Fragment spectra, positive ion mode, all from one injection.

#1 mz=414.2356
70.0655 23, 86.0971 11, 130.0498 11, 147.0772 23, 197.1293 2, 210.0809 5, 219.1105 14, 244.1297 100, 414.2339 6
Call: C18H32N5O6+; most likely C18H31N5O6 as [M+H]+. No structure assigned. Class: Polypeptides. Estimated probability 0.97. tR 1.1 min.
Ranked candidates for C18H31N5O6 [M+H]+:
- CC(C)CC(NC(=O)CN)C(=O)N1CCCC1C(=O)NC(CCC(N)=O)C(=O)O (in silico) 0.06
- CCC(C)C(NC(=O)CN)C(=O)N1CCCC1C(=O)NC(CCC(N)=O)C(=O)O (in silico) 0.05
- none of these 0.89
Peaks:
- 414.2339 = precursor
- 244.1297 = C10H18N3O4+
- 147.0772 = C5H11N2O3+
- 130.0498 = C5H8NO3+
- 86.0971 = C5H12N+
- 70.0655 = C4H8N+

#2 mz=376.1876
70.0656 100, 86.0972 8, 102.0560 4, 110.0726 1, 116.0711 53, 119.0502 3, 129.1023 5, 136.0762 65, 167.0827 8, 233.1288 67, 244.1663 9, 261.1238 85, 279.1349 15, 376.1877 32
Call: C19H26N3O5+; most likely C19H25N3O5 as [M+H]+. No structure assigned. Estimated probability 0.99. tR 1.2 min.
Ranked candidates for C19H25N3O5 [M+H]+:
- Pro-Tyr-Pro, O=C(NC(Cc1ccc(O)cc1)C(=O)N1CCCC1C(=O)O)C1CCCN1 0.46
- Tyr-Pro-Pro, NC(Cc1ccc(O)cc1)C(=O)N1CCCC1C(=O)N1CCCC1C(=O)O 0.06
- none of these 0.48
Peaks:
- 376.1877 = precursor
- 279.1349 = C14H19N2O4+ (C5H7NO lost)
- 261.1238 = C14H17N2O3+
- 244.1663 = C11H22N3O3+
- 233.1288 = C13H17N2O2+
- 167.0827 = C8H11N2O2+
- 136.0762 = C8H10NO+
- 129.1023 = C6H13N2O+
- 116.0711 = C5H10NO2+
- 86.0972 = C5H12N+
- 70.0656 = C4H8N+

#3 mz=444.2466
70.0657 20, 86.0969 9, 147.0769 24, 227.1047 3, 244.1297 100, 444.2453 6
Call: C19H34N5O7+; most likely C19H33N5O7 as [M+H]+. No structure assigned. Estimated probability 1.00. tR 1.3 min.
Ranked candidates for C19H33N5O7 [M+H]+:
- CCC(C)C(NC(=O)C(N)CO)C(=O)N1CCCC1C(=O)NC(CCC(N)=O)C(=O)O (in silico) 0.05
- CC(C)CC(N)C(=O)NC(CO)C(=O)N1CCCC1C(=O)NC(CCC(N)=O)C(=O)O (in silico) 0.05
- CCC(C)C(N)C(=O)NC(CO)C(=O)N1CCCC1C(=O)NC(CCC(N)=O)C(=O)O (in silico) 0.03
- none of these 0.87
Peaks:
- 444.2453 = precursor
- 244.1297 = C10H18N3O4+
- 147.0769 = C5H11N2O3+
- 86.0969 = C5H12N+
- 70.0657 = C4H8N+

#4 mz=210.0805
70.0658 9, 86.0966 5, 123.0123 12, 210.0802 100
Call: C7H15NO4S, seen as [M+H]+; assigned to 3[N-Morpholino]propane sulfonic acid, O=S(=O)(O)CCCN1CCOCC1. Estimated probability 0.96. tR 1.3 min.
Ranked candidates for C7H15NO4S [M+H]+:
- 3[N-Morpholino]propane sulfonic acid, O=S(=O)(O)CCCN1CCOCC1 0.96
- none of these 0.04
Peaks:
- 210.0802 = precursor
- 123.0123 = C3H7O3S+ (C4H9NO lost)
- 86.0966 = C5H12N+
- 70.0658 = C4H8N+

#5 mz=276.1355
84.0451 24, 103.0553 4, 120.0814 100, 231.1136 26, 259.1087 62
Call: Ion formula C14H18N3O3+; adduct and structure open. Class: Carboxylic acids and derivatives. Estimated probability 1.00. tR 1.5 min.
Ranked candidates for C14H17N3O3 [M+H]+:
- Cyclo(S-Phe-S-Gln), NC(=O)CCC1NC(=O)C(Cc2ccccc2)NC1=O 0.30
- none of these 0.70
Peaks:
- 259.1087 = C14H15N2O3+ (NH3 lost)
- 231.1136 = C13H15N2O2+ (CH3NO lost)
- 120.0814 = C8H10N+
- 84.0451 = C4H6NO+

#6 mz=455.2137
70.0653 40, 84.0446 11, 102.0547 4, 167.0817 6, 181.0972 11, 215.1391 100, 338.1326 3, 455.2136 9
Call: C20H31N4O8+; most likely C20H30N4O8 as [M+H]+. No structure assigned. Estimated probability 0.94. tR 3.0 min.
Ranked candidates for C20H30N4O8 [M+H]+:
- CC(C)C(NC(=O)C1CCCN1C(=O)C(CCC(=O)O)NC(=O)C1CCC(=O)N1)C(=O)O (in silico) 0.20
- none of these 0.80
Peaks:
- 455.2136 = precursor
- 215.1391 = C10H19N2O3+
- 181.0972 = C9H13N2O2+
- 167.0817 = C8H11N2O2+
- 102.0547 = C4H8NO2+
- 84.0446 = C4H6NO+
- 70.0653 = C4H8N+

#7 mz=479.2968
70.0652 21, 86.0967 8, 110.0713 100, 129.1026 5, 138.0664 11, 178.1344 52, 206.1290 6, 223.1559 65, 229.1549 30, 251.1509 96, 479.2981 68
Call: Ion formula C23H39N6O5+; adduct and structure open. Class: Polypeptides. Estimated probability 1.00. tR 3.6 min.
Peaks:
- 479.2981 = precursor
- 251.1509 = C12H19N4O2+
- 229.1549 = C11H21N2O3+
- 206.1290 = C11H16N3O+
- 178.1344 = C10H16N3+
- 138.0664 = C6H8N3O+
- 129.1026 = C6H13N2O+
- 110.0713 = C5H8N3+
- 86.0967 = C5H12N+
- 70.0652 = C4H8N+

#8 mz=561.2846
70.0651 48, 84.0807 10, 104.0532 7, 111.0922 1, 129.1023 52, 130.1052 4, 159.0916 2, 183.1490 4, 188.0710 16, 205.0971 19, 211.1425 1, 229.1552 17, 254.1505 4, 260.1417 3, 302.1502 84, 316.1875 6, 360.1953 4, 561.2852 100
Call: C27H41N6O5S+; most likely C27H40N6O5S as [M+H]+. No structure assigned. Estimated probability 0.95. tR 3.6 min.
Ranked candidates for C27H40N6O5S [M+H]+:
- CSCCC(N)C(=O)NC(CCCCN)C(=O)N1CCCC1C(=O)NC(Cc1c[nH]c2ccccc12)C(=O)O (in silico) 0.20
- none of these 0.80
Peaks:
- 561.2852 = precursor
- 229.1552 = C11H21N2O3+
- 205.0971 = C11H13N2O2+
- 188.0710 = C11H10NO2+
- 183.1490 = C10H19N2O+
- 129.1023 = C6H13N2O+
- 104.0532 = C4H10NS+
- 84.0807 = C5H10N+
- 70.0651 = C4H8N+

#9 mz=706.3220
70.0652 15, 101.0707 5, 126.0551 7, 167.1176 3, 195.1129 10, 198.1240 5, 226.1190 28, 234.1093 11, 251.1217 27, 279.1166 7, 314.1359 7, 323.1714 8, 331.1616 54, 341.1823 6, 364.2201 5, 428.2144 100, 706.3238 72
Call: C32H48N7O9S+; most likely C32H47N7O9S as [M+H]+. No structure assigned. Class: Polypeptides. Estimated probability 0.94. tR 3.9 min.
Ranked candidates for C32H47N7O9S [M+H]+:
- CSCCC(N)C(=O)NC(Cc1ccccc1)C(=O)N1CCCC1C(=O)N1CCCC1C(=O)NC(CCC(N)=O)C(=O)NC(CO)C(=O)O (in silico) 0.19
- none of these 0.81
Peaks:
- 706.3238 = precursor
- 226.1190 = C10H16N3O3+
- 198.1240 = C9H16N3O2+
- 195.1129 = C10H15N2O2+
- 126.0551 = C6H8NO2+
- 101.0707 = C4H9N2O+
- 70.0652 = C4H8N+

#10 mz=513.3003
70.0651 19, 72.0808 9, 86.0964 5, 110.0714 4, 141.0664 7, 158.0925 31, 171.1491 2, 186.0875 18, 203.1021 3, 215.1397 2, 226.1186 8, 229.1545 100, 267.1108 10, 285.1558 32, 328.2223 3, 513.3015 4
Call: C23H41N6O7+; most likely C23H40N6O7 as [M+H]+. No structure assigned. Estimated probability 0.93. tR 4.0 min.
Ranked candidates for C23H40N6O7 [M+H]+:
- CCC(C)C(NC(=O)C1CCCN1C(=O)C(NC(=O)C(C)NC(=O)C(N)CC(N)=O)C(C)C)C(=O)O (in silico) 0.10
- CC(C)CC(NC(=O)C1CCCN1C(=O)C(NC(=O)C(C)NC(=O)C(N)CC(N)=O)C(C)C)C(=O)O (in silico) 0.04
- none of these 0.86
Peaks:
- 513.3015 = precursor
- 285.1558 = C12H21N4O4+
- 229.1545 = C11H21N2O3+
- 226.1186 = C10H16N3O3+
- 186.0875 = C7H12N3O3+
- 158.0925 = C6H12N3O2+
- 141.0664 = C6H9N2O2+
- 86.0964 = C5H12N+
- 72.0808 = C4H10N+
- 70.0651 = C4H8N+

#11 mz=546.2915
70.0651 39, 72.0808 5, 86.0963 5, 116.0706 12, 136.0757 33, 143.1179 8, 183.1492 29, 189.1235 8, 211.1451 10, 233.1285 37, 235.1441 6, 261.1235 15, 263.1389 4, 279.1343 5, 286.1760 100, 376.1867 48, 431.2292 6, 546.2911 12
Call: C27H40N5O7+; most likely C27H39N5O7 as [M+H]+. No structure assigned. Class: Polypeptides. Estimated probability 1.00. tR 4.1 min.
Peaks:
- 546.2911 = precursor
- 431.2292 = C22H31N4O5+
- 286.1760 = C13H24N3O4+
- 261.1235 = C14H17N2O3+
- 235.1441 = C13H19N2O2+
- 233.1285 = C13H17N2O2+
- 211.1451 = C11H19N2O2+
- 189.1235 = C8H17N2O3+
- 183.1492 = C10H19N2O+
- 143.1179 = C7H15N2O+
- 136.0757 = C8H10NO+
- 116.0706 = C5H10NO2+
- 86.0963 = C5H12N+
- 72.0808 = C4H10N+
- 70.0651 = C4H8N+

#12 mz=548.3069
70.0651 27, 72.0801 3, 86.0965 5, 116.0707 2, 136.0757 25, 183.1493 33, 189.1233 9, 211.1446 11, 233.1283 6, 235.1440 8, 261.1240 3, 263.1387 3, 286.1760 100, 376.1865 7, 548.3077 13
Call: C27H42N5O7+; most likely C27H41N5O7 as [M+H]+. No structure assigned. Class: Polypeptides. Estimated probability 0.98. tR 4.1 min.
Ranked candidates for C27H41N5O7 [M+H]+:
- CC(C)CC(NC(=O)C1CCCN1C(=O)C(NC(=O)C(N)Cc1ccc(O)cc1)C(C)C)C(=O)NCC(=O)O (in silico) 0.07
- CCC(C)C(NC(=O)C1CCCN1C(=O)C(NC(=O)C(N)Cc1ccc(O)cc1)C(C)C)C(=O)NCC(=O)O (in silico) 0.04
- none of these 0.89
Peaks:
- 548.3077 = precursor
- 286.1760 = C13H24N3O4+
- 235.1440 = C13H19N2O2+
- 233.1283 = C13H17N2O2+
- 211.1446 = C11H19N2O2+
- 189.1233 = C8H17N2O3+
- 183.1493 = C10H19N2O+
- 136.0757 = C8H10NO+
- 86.0965 = C5H12N+
- 70.0651 = C4H8N+

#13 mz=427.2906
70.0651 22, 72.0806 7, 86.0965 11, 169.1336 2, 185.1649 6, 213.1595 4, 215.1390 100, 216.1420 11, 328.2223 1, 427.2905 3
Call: C21H39N4O5+; most likely C21H38N4O5 as [M+H]+. No structure assigned. Class: Polypeptides. Estimated probability 0.99. tR 4.2 min.
Ranked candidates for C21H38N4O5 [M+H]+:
- CC(C)CC(NC(=O)C(N)C(C)C)C(=O)N1CCCC1C(=O)NC(C(=O)O)C(C)C 0.15
- CCC(C)C(NC(=O)C(N)C(C)C)C(=O)N1CCCC1C(=O)NC(C(=O)O)C(C)C (in silico) 0.07
- none of these 0.78
Peaks:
- 427.2905 = precursor
- 215.1390 = C10H19N2O3+
- 213.1595 = C11H21N2O2+
- 185.1649 = C10H21N2O+
- 86.0965 = C5H12N+
- 72.0806 = C4H10N+
- 70.0651 = C4H8N+

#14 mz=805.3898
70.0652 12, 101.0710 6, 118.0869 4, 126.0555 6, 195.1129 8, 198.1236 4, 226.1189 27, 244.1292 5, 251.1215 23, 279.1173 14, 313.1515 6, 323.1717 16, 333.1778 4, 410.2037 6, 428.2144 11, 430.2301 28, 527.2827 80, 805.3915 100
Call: C37H57N8O10S+; most likely C37H56N8O10S as [M+H]+. No structure assigned. Estimated probability 0.90. tR 4.7 min.
Ranked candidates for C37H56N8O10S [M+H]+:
- CSCCC(N)C(=O)NC(Cc1ccccc1)C(=O)N1CCCC1C(=O)N1CCCC1C(=O)NC(CCC(N)=O)C(=O)NC(CO)C(=O)NC(C(=O)O)C(C)C (in silico) 0.19
- none of these 0.81
Peaks:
- 805.3915 = precursor
- 226.1189 = C10H16N3O3+
- 198.1236 = C9H16N3O2+
- 126.0555 = C6H8NO2+
- 118.0869 = C5H12NO2+
- 101.0710 = C4H9N2O+
- 70.0652 = C4H8N+

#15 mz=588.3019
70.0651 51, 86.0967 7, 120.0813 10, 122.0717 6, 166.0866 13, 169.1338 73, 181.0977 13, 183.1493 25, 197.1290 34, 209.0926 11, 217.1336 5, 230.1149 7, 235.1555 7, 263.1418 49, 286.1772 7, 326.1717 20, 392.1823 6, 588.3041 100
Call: C29H42N5O8+; most likely C29H41N5O8 as [M+H]+. No structure assigned. Estimated probability 0.97. tR 4.7 min.
Ranked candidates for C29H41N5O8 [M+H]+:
- CC(C)C(NC(=O)C1CCCN1)C(=O)NC(CCC(=O)O)C(=O)N1CCCC1C(=O)NC(Cc1ccccc1)C(=O)O 0.50
- none of these 0.50
Peaks:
- 588.3041 = precursor
- 263.1418 = C19H19O+
- 217.1336 = C13H17N2O+
- 209.0926 = C10H13N2O3+
- 197.1290 = C10H17N2O2+
- 183.1493 = C10H19N2O+
- 181.0977 = C9H13N2O2+
- 169.1338 = C9H17N2O+
- 166.0866 = C9H12NO2+
- 122.0717 = C6H8N3+
- 120.0813 = C8H10N+
- 86.0967 = C5H12N+
- 70.0651 = C4H8N+

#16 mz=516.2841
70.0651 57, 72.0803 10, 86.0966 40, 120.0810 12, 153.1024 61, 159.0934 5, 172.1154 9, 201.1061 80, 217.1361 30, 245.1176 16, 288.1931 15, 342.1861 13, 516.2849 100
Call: C23H42N5O6S+; most likely C23H41N5O6S as [M+H]+. No structure assigned. Class: Polypeptides. Estimated probability 0.97. tR 4.7 min.
Ranked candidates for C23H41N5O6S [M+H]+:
- CSCCC(NC(=O)C1CCCN1)C(=O)NC(CC(C)C)C(=O)NCC(=O)NC(C(=O)O)C(C)C (in silico) 0.13
- CCC(C)C(NC(=O)C(CCSC)NC(=O)C1CCCN1)C(=O)NCC(=O)NC(C(=O)O)C(C)C (in silico) 0.03
- none of these 0.84
Peaks:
- 516.2849 = precursor
- 217.1361 = C10H21N2OS+
- 201.1061 = C9H17N2OS+
- 172.1154 = C9H18NS+
- 159.0934 = C7H15N2S+
- 153.1024 = C8H13N2O+
- 120.0810 = C8H10N+
- 86.0966 = C5H12N+
- 72.0803 = C4H10N+
- 70.0651 = C4H8N+

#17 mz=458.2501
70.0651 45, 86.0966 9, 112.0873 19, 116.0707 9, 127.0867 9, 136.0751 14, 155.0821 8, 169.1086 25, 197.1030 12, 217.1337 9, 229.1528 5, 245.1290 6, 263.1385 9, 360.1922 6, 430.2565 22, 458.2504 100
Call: C22H32N7O4+; most likely C22H31N7O4 as [M+H]+. No structure assigned. Class: Carboxylic acids and derivatives. Estimated probability 0.91. tR 4.8 min.
Ranked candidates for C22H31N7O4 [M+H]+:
- N=C(N)NCCCC1NC(=O)C(Cc2ccccc2)NC(=O)C2CCCN2C(=O)CNC1=O (in silico) 0.07
- N=C(N)NCCCC1NC(=O)CNC(=O)C2CCCN2C(=O)C(Cc2ccccc2)NC1=O (in silico) 0.06
- none of these 0.87
Peaks:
- 458.2504 = precursor
- 430.2565 = C21H32N7O3+ (CO lost)
- 263.1385 = C14H19N2O3+
- 245.1290 = C14H17N2O2+
- 217.1337 = C13H17N2O+
- 197.1030 = C8H13N4O2+
- 169.1086 = C7H13N4O+
- 155.0821 = C7H11N2O2+
- 136.0751 = C8H10NO+
- 127.0867 = C6H11N2O+
- 116.0707 = C5H10NO2+
- 112.0873 = C5H10N3+
- 86.0966 = C5H12N+
- 70.0651 = C4H8N+

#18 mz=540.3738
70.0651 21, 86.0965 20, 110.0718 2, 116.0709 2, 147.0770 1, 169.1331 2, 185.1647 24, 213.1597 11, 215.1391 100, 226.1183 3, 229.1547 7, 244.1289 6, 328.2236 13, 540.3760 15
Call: C27H50N5O6+; most likely C27H49N5O6 as [M+H]+. No structure assigned. Class: Polypeptides. Estimated probability 0.99. tR 5.8 min.
Peaks:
- 540.3760 = precursor
- 328.2236 = C16H30N3O4+
- 244.1289 = C10H18N3O4+
- 229.1547 = C11H21N2O3+
- 215.1391 = C10H19N2O3+
- 213.1597 = C11H21N2O2+
- 185.1647 = C10H21N2O+
- 86.0965 = C5H12N+
- 70.0651 = C4H8N+

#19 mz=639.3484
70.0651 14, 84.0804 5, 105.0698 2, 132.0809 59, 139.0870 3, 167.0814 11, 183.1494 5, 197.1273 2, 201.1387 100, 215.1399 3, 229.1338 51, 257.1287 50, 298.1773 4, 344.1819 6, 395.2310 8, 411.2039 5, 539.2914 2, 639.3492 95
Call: C33H47N6O7+; most likely C33H46N6O7 as [M+H]+. No structure assigned. Estimated probability 0.96. tR 5.9 min.
Peaks:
- 639.3492 = precursor
- 411.2039 = C22H27N4O4+
- 257.1287 = C15H17N2O2+
- 229.1338 = C14H17N2O+
- 201.1387 = C13H17N2+
- 183.1494 = C10H19N2O+
- 167.0814 = C8H11N2O2+
- 132.0809 = C9H10N+
- 84.0804 = C5H10N+
- 70.0651 = C4H8N+

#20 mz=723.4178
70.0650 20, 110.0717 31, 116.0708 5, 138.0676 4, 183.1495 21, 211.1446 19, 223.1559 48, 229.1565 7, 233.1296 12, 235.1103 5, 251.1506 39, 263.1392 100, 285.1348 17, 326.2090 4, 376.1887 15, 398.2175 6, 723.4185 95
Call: C37H55N8O7+; most likely C37H54N8O7 as [M+H]+. No structure assigned. Estimated probability 0.95. tR 5.9 min.
Peaks:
- 723.4185 = precursor
- 263.1392 = C14H19N2O3+
- 235.1103 = C17H15O+
- 223.1559 = C11H19N4O+
- 211.1446 = C11H19N2O2+
- 183.1495 = C10H19N2O+
- 116.0708 = C5H10NO2+
- 110.0717 = C5H8N3+
- 70.0650 = C4H8N+

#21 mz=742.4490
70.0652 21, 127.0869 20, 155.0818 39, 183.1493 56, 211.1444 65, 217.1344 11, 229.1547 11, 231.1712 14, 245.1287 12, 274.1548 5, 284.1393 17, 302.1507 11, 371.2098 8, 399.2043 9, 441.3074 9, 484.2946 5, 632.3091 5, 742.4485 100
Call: C38H60N7O8+; most likely C38H59N7O8 as [M+H]+. No structure assigned. Class: Polypeptides. Estimated probability 0.96. tR 6.9 min.
Ranked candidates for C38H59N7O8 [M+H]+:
- CCC(C)C(NC(=O)C(NC(=O)C1CCCN1C(=O)C(Cc1ccccc1)NC(=O)C1CCCN1C(=O)CN)C(C)CC)C(=O)NC(C(=O)O)C(C)C 0.48
- CCC(C)C(NC(=O)C1CCCN1C(=O)C(Cc1ccccc1)NC(=O)C1CCCN1C(=O)CN)C(=O)NC(CC(C)C)C(=O)NC(C(=O)O)C(C)C 0.12
- none of these 0.40
Peaks:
- 742.4485 = precursor
- 284.1393 = C16H18N3O2+
- 274.1548 = C15H20N3O2+
- 245.1287 = C14H17N2O2+
- 231.1712 = C11H23N2O3+
- 229.1547 = C11H21N2O3+
- 217.1344 = C13H17N2O+
- 211.1444 = C11H19N2O2+
- 183.1493 = C10H19N2O+
- 155.0818 = C7H11N2O2+
- 127.0869 = C6H11N2O+
- 70.0652 = C4H8N+

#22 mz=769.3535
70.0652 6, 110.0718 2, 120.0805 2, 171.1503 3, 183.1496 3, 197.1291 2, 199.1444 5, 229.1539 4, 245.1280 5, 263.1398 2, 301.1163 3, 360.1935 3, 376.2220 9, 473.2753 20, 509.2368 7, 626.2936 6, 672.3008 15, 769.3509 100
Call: C39H50N6NaO9+; most likely C39H50N6O9 as [M+Na]+. No structure assigned. Class: Polypeptides. This ion alone may not settle the call. Estimated probability 0.91. tR 7.0 min.
Peaks:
- 769.3509 = precursor
- 183.1496 = C10H19N2O+
- 171.1503 = C9H19N2O+
- 120.0805 = C8H10N+
- 110.0718 = C5H8N3+
- 70.0652 = C4H8N+

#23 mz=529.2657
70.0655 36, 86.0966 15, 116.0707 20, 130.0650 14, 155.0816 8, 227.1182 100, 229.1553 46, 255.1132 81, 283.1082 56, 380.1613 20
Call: Ion formula C27H37N4O7+; adduct and structure open. This ion alone may not settle the call. Estimated probability 0.92. tR 7.1 min.
Peaks:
- 255.1132 = C15H15N2O2+
- 229.1553 = C11H21N2O3+
- 227.1182 = C14H15N2O+
- 155.0816 = C7H11N2O2+
- 130.0650 = C9H8N+
- 116.0707 = C5H10NO2+
- 86.0966 = C5H12N+
- 70.0655 = C4H8N+

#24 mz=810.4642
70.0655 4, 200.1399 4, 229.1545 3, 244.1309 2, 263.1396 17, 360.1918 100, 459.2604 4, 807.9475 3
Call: Not annotated. tR 7.4 min.

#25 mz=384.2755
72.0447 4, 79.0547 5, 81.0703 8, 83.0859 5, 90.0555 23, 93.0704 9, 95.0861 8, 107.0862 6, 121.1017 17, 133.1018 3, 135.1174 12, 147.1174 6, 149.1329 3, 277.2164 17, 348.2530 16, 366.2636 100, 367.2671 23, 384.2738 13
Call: Ion formula C21H38NO5+; adduct and structure open. Estimated probability 0.99. tR 10.4 min.
Peaks:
- 384.2738 = precursor
- 366.2636 = C21H36NO4+ (H2O lost)
- 348.2530 = C21H34NO3+ (2 H2O lost)
- 277.2164 = C18H29O2+
- 147.1174 = C11H15+
- 135.1174 = C10H15+
- 121.1017 = C9H13+
- 107.0862 = C8H11+
- 95.0861 = C7H11+
- 93.0704 = C7H9+
- 90.0555 = C3H8NO2+
- 83.0859 = C6H11+
- 81.0703 = C6H9+
- 79.0547 = C6H7+

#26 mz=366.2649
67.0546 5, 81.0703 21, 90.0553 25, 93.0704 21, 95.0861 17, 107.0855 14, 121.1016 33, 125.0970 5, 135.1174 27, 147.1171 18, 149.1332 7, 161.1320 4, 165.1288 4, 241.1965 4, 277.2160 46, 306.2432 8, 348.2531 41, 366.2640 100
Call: Ion formula C21H36NO4+; adduct and structure open. Class: Carboxylic acids and derivatives. Estimated probability 1.00. tR 10.4 min.
Peaks:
- 366.2640 = precursor
- 348.2531 = C21H34NO3+ (H2O lost)
- 306.2432 = C19H32NO2+ (C2H4O2 lost)
- 277.2160 = C18H29O2+ (C3H7NO2 lost)
- 241.1965 = C18H25+
- 161.1320 = C12H17+
- 149.1332 = C11H17+
- 147.1171 = C11H15+
- 135.1174 = C10H15+
- 125.0970 = C8H13O+
- 121.1016 = C9H13+
- 107.0855 = C8H11+
- 95.0861 = C7H11+
- 93.0704 = C7H9+
- 90.0553 = C3H8NO2+
- 81.0703 = C6H9+
- 67.0546 = C5H7+

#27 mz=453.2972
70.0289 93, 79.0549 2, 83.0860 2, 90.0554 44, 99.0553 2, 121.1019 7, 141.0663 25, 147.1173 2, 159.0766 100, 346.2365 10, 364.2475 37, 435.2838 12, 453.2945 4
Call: Ion formula C24H41N2O6+; adduct and structure open. Class: Carboxylic acids and derivatives. Estimated probability 0.94. tR 11.3 min.
Peaks:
- 453.2945 = precursor
- 435.2838 = C24H39N2O5+ (H2O lost)
- 364.2475 = C21H34NO4+ (C3H7NO2 lost)
- 346.2365 = C21H32NO3+
- 159.0766 = C6H11N2O3+
- 141.0663 = C6H9N2O2+
- 121.1019 = C9H13+
- 90.0554 = C3H8NO2+
- 70.0289 = C3H4NO+

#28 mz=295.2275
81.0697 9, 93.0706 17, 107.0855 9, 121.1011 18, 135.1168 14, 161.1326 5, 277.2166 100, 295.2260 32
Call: Ion formula C18H31O3+; adduct and structure open. Estimated probability 1.00. tR 11.7 min.
Peaks:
- 295.2260 = precursor
- 277.2166 = C18H29O2+ (H2O lost)
- 161.1326 = C12H17+
- 135.1168 = C10H15+
- 121.1011 = C9H13+
- 107.0855 = C8H11+
- 93.0706 = C7H9+
- 81.0697 = C6H9+

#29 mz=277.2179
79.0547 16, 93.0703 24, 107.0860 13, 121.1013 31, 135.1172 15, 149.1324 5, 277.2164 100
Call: Ion formula probably C18H29O2+. Estimated probability 0.80. tR 11.7 min.
Peaks:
- 277.2164 = precursor
- 149.1324 = C11H17+
- 135.1172 = C10H15+
- 121.1013 = C9H13+
- 107.0860 = C8H11+
- 93.0703 = C7H9+
- 79.0547 = C6H7+

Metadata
Organism or sample type: Burkholderia cenocepacia
Mass spectrometer: impact II
Preparation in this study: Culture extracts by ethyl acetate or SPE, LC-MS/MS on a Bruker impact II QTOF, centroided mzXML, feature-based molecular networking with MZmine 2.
Time: 48 h
Medium: LB
Strain: J21315
Extract: solid-phase extraction
Treatment: untreated control
Project: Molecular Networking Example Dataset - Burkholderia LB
Keywords: Burkholderia, ornibactin
MassIVE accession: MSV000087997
